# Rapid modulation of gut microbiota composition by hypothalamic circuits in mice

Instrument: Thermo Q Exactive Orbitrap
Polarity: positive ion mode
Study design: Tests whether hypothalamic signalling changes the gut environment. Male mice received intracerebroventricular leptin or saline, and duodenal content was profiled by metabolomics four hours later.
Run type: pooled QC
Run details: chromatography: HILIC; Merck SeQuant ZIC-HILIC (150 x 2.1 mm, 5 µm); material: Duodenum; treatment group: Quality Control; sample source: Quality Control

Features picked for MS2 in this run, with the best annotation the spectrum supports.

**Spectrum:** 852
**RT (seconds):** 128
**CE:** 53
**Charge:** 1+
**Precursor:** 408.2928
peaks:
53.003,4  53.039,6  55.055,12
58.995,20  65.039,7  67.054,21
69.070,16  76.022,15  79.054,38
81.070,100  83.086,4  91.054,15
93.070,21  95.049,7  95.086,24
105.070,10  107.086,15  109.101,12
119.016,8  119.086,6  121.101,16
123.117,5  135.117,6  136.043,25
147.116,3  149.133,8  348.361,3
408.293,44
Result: Likely formula C24H41NO2S ([M+H]+, ion C24H42NO2S+). Class: Prenol lipids. Confidence 0.90.
Peak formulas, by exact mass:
53.039 C4H5+
55.055 C4H7+
58.995 C2H3S+
65.039 C5H5+
67.054 C5H7+
69.070 C5H9+
76.022 C2H6NS+
79.054 C6H7+
81.070 C6H9+
91.054 C7H7+
93.070 C7H9+
95.049 C6H7O+
95.086 C7H11+
105.070 C8H9+
107.086 C8H11+
109.101 C8H13+
119.016 C4H7O2S+
119.086 C9H11+
121.101 C9H13+
123.117 C9H15+
135.117 C10H15+
136.043 C4H10NO2S+
149.133 C11H17+
408.293 C24H42NO2S+ precursor
Chance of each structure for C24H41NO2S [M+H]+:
COC(=O)C(N)CSCC=C(C)CCC=C(C)CCC=C(C)CCC=C(C)C 0.35
COC(=O)C(CS)NCC=C(C)CCC=C(C)CCC=C(C)CCC=C(C)C 0.04
COC(=O)C(N)CSC(C=C(C)CCC=C(C)C)CC=C(C)CCC=C(C)C 0.03
not listed 0.58

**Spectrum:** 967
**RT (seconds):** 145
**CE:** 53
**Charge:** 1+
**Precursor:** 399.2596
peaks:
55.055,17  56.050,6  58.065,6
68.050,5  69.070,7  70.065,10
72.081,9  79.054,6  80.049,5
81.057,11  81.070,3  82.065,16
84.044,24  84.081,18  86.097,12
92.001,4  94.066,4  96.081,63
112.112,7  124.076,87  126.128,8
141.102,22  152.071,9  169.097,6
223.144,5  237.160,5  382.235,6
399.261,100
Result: Level 4: C19H34N4O5 | [M+H]+.
Peak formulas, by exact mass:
55.055 C4H7+
56.050 C3H6N+
58.065 C3H8N+
68.050 C4H6N+
69.070 C5H9+
70.065 C4H8N+
72.081 C4H10N+
79.054 C6H7+
80.049 C5H6N+
82.065 C5H8N+
84.044 C4H6NO+
84.081 C5H10N+
86.097 C5H12N+
94.066 C6H8N+
96.081 C6H10N+
112.112 C7H14N+
124.076 C7H10NO+
126.128 C8H16N+
141.102 C7H13N2O+
152.071 C8H10NO2+
169.097 C8H13N2O2+
223.144 C12H19N2O2+
237.160 C13H21N2O2+
382.235 C19H32N3O5+
399.261 C19H35N4O5+ precursor

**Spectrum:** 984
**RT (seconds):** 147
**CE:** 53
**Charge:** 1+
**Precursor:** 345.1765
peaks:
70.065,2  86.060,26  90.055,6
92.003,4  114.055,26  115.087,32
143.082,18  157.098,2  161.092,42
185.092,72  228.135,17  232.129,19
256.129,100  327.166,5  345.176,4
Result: The ion is C14H25N4O6+. Class: Polypeptides. Confidence 1.00.
Peak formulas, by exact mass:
86.060 C4H8NO+
90.055 C3H8NO2+
114.055 C5H8NO2+
115.087 C5H11N2O+
143.082 C6H11N2O2+
161.092 C6H13N2O3+
185.092 C8H13N2O3+
228.135 C10H18N3O3+
232.129 C9H18N3O4+
256.129 C11H18N3O4+
327.166 C14H23N4O5+
345.176 C14H25N4O6+ precursor

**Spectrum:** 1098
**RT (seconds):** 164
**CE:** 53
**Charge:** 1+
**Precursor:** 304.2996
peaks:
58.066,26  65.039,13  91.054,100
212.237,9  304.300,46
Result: The ion is C21H38N+. Class: Benzene and substituted derivatives. Confidence 1.00.
Peak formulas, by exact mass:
58.066 C3H8N+
65.039 C5H5+
91.054 C7H7+
212.237 C14H30N+
304.300 C21H38N+ precursor

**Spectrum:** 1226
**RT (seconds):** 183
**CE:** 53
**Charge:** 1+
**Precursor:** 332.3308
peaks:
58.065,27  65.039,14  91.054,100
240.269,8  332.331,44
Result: The ion is C23H42N+. Class: Benzene and substituted derivatives. Confidence 1.00.
Peak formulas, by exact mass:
58.065 C3H8N+
65.039 C5H5+
91.054 C7H7+
240.269 C16H34N+
332.331 C23H42N+ precursor

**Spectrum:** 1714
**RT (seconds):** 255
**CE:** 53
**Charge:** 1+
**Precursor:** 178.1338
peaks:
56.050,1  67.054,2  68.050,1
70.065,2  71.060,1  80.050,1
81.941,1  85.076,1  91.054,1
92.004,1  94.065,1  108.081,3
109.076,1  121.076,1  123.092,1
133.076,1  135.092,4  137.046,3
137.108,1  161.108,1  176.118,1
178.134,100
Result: The ion is C10H16N3+. Confidence 1.00.
Peak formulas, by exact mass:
56.050 C3H6N+
67.054 C5H7+
68.050 C4H6N+
70.065 C4H8N+
71.060 C3H7N2+
80.050 C5H6N+
85.076 C4H9N2+
91.054 C7H7+
94.065 C6H8N+
108.081 C7H10N+
109.076 C6H9N2+
121.076 C7H9N2+
123.092 C7H11N2+
133.076 C8H9N2+
135.092 C8H11N2+
137.108 C8H13N2+
161.108 C10H13N2+
178.134 C10H16N3+ precursor

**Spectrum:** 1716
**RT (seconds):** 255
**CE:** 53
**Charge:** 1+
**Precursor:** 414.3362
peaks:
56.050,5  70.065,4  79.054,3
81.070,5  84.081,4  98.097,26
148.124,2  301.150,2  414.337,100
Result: Likely formula C27H43NO2 ([M+H]+, ion C27H44NO2+). Confidence 0.78.
Peak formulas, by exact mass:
56.050 C3H6N+
70.065 C4H8N+
79.054 C6H7+
81.070 C6H9+
84.081 C5H10N+
98.097 C6H12N+
414.337 C27H44NO2+ precursor
Chance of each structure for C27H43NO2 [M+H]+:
Ebeiedinone, CC1CCC2C(C)C3CCC4C(CC5C4CC(=O)C4CC(O)CCC45C)C3CN2C1 0.46
not listed 0.54

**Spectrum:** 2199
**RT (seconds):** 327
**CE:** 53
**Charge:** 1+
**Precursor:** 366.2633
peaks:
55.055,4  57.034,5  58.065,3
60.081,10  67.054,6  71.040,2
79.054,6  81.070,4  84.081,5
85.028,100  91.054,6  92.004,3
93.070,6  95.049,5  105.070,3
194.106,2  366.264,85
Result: The ion is C21H36NO4+. Class: Fatty Acyls. Confidence 0.97.
Peak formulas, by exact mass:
57.034 C3H5O+
60.081 C3H10N+
67.054 C5H7+
79.054 C6H7+
81.070 C6H9+
84.081 C5H10N+
85.028 C4H5O2+
91.054 C7H7+
93.070 C7H9+
95.049 C6H7O+
366.264 C21H36NO4+ precursor
